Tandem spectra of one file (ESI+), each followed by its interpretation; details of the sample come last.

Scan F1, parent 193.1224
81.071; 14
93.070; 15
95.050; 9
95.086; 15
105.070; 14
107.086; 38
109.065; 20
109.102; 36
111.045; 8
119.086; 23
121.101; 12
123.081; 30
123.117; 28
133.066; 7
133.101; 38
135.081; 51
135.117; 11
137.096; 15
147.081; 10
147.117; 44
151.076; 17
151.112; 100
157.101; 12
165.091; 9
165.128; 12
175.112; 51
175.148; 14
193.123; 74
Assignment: The ion is C12H17O2+. (p = 1.00). Retention time: 342 s.
Peak assignments: m/z 81.071 C6H9+; m/z 93.070 C7H9+; m/z 95.050 C6H7O+; m/z 95.086 C7H11+; m/z 105.070 C8H9+; m/z 107.086 C8H11+; m/z 109.065 C7H9O+; m/z 109.102 C8H13+; m/z 111.045 C6H7O2+; m/z 119.086 C9H11+; m/z 121.101 C9H13+; m/z 123.081 C8H11O+; m/z 123.117 C9H15+; m/z 133.066 C9H9O+; m/z 133.101 C10H13+; m/z 135.081 C9H11O+; m/z 135.117 C10H15+; m/z 137.096 C9H13O+; m/z 147.081 C10H11O+; m/z 147.117 C11H15+; m/z 151.076 C9H11O2+; m/z 151.112 C10H15O+; m/z 157.101 C12H13+; m/z 165.091 C10H13O2+; m/z 165.128 C11H17O+; m/z 175.112 C12H15O+; m/z 193.123 C12H17O2+ precursor

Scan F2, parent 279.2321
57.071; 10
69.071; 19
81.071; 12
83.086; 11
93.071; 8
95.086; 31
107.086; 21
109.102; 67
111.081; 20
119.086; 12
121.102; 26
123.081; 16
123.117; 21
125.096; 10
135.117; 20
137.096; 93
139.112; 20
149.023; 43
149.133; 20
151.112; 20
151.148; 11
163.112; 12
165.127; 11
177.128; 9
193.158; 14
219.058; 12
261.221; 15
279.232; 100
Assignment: The ion is C18H31O2+. (p = 0.99). Retention time: 369 s.
Peak assignments: m/z 57.071 C4H9+; m/z 69.071 C5H9+; m/z 81.071 C6H9+; m/z 83.086 C6H11+; m/z 93.071 C7H9+; m/z 95.086 C7H11+; m/z 107.086 C8H11+; m/z 109.102 C8H13+; m/z 111.081 C7H11O+; m/z 119.086 C9H11+; m/z 121.102 C9H13+; m/z 123.081 C8H11O+; m/z 123.117 C9H15+; m/z 125.096 C8H13O+; m/z 135.117 C10H15+; m/z 137.096 C9H13O+; m/z 139.112 C9H15O+; m/z 149.133 C11H17+; m/z 151.112 C10H15O+; m/z 151.148 C11H19+; m/z 163.112 C11H15O+; m/z 165.127 C11H17O+; m/z 177.128 C12H17O+; m/z 193.158 C13H21O+; m/z 261.221 C18H29O+; m/z 279.232 C18H31O2+ precursor

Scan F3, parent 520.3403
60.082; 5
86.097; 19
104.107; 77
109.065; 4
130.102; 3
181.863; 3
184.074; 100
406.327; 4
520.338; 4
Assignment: LPC 18:2, C26H50NO7P, [M+H]+; lysophosphatidylcholine by its class-specific fragments. Retention time: 362 s.
Peak assignments: m/z 60.082 C3H10N+; m/z 86.097 C5H12N+; m/z 104.107 C5H14NO+; m/z 184.074 C5H15NO4P+; m/z 520.338 C26H51NO7P+ precursor

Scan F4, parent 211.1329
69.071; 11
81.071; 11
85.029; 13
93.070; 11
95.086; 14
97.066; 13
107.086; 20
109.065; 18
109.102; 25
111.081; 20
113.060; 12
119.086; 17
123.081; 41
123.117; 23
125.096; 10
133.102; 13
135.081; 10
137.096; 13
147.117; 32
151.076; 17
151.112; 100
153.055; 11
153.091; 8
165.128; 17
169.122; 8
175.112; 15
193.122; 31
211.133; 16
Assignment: Level 3: related to the [M+H-H2O]+ ion of 2-(6-hydroxy-6-methyloctyl)-2H-furan-5-one, CCC(C)(O)CCCCCC1C=CC(=O)O1, with +O -CH2 (+1.9793 Da). That gives C12H19O3+. The link is tentative. Retention time: 340 s.
Peak assignments: m/z 69.071 C5H9+; m/z 81.071 C6H9+; m/z 85.029 C4H5O2+; m/z 93.070 C7H9+; m/z 95.086 C7H11+; m/z 97.066 C6H9O+; m/z 107.086 C8H11+; m/z 109.065 C7H9O+; m/z 109.102 C8H13+; m/z 111.081 C7H11O+; m/z 113.060 C6H9O2+; m/z 119.086 C9H11+; m/z 123.081 C8H11O+; m/z 123.117 C9H15+; m/z 125.096 C8H13O+; m/z 133.102 C10H13+; m/z 135.081 C9H11O+; m/z 137.096 C9H13O+; m/z 147.117 C11H15+; m/z 151.076 C9H11O2+; m/z 151.112 C10H15O+; m/z 153.091 C9H13O2+; m/z 165.128 C11H17O+; m/z 175.112 C12H15O+; m/z 193.122 C12H17O2+; m/z 211.133 C12H19O3+ precursor

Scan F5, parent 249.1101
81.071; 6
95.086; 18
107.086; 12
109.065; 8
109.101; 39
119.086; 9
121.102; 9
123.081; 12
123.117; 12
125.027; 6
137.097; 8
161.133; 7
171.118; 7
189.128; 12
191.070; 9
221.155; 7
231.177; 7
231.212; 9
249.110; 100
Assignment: The ion is C12H18NaO4+. Another ion of the same compound would help confirm this. (p = 0.97). Retention time: 324 s.
Peak assignments: m/z 81.071 C6H9+; m/z 95.086 C7H11+; m/z 107.086 C8H11+; m/z 109.065 C7H9O+; m/z 109.101 C8H13+; m/z 119.086 C9H11+; m/z 121.102 C9H13+; m/z 123.081 C8H11O+; m/z 123.117 C9H15+; m/z 137.097 C9H13O+; m/z 249.110 C12H18NaO4+ precursor

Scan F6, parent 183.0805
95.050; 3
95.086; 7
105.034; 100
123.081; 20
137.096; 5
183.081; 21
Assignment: The ion is C13H11O+. Class: Benzene and substituted derivatives. (p = 1.00). Retention time: 336 s.
Peak assignments: m/z 105.034 C7H5O+; m/z 183.081 C13H11O+ precursor

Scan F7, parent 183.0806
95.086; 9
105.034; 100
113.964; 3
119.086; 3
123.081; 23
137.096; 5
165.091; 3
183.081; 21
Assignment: The ion is C13H11O+. Class: Benzene and substituted derivatives. (p = 1.00). Retention time: 357 s.
Peak assignments: m/z 105.034 C7H5O+; m/z 183.081 C13H11O+ precursor

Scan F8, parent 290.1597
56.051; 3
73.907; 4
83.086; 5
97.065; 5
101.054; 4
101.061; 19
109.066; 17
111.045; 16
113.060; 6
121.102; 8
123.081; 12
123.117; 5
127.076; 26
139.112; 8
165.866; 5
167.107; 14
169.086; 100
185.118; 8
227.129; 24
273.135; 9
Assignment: Likely formula C13H20O6 ([M+NH4]+, ion C13H24NO6+). (p = 0.91). Retention time: 323 s.
Chance of each structure for C13H20O6 [M+NH4]+: 6,8-dioxotridecanedioic acid, O=C(O)CCCCC(=O)CC(=O)CCCCC(=O)O 0.05; CCC1CC(=O)OC(C)CC(=O)OC(C)CC(=O)O1 0.03; CC(C)(CC(=O)CC(=O)CC(C)(C)C(=O)O)C(=O)O (in silico) 0.03; none of these 0.89
Peak assignments: m/z 83.086 C6H11+; m/z 97.065 C6H9O+; m/z 101.061 C5H9O2+; m/z 109.066 C7H9O+; m/z 111.045 C6H7O2+; m/z 113.060 C6H9O2+; m/z 121.102 C9H13+; m/z 123.081 C8H11O+; m/z 123.117 C9H15+; m/z 127.076 C7H11O2+; m/z 139.112 C9H15O+; m/z 167.107 C10H15O2+; m/z 169.086 C9H13O3+; m/z 185.118 C10H17O3+; m/z 227.129 C12H19O4+; m/z 273.135 C13H21O6+

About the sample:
Species: Homo sapiens
Mass spectrometer: Q Exactive
Preparation in this study: Fecal extracts analysed by C18 reversed-phase UHPLC, positive polarity LC-MS/MS on a Q Exactive.
This injection: method: C18 RP-UHPLC, positive LC-MS/MS, Q Exactive; material: feces; time: day 05
Project: SEED - Hyperbaric Follow-Up Nov 2020
Keywords: human, fecal
MassIVE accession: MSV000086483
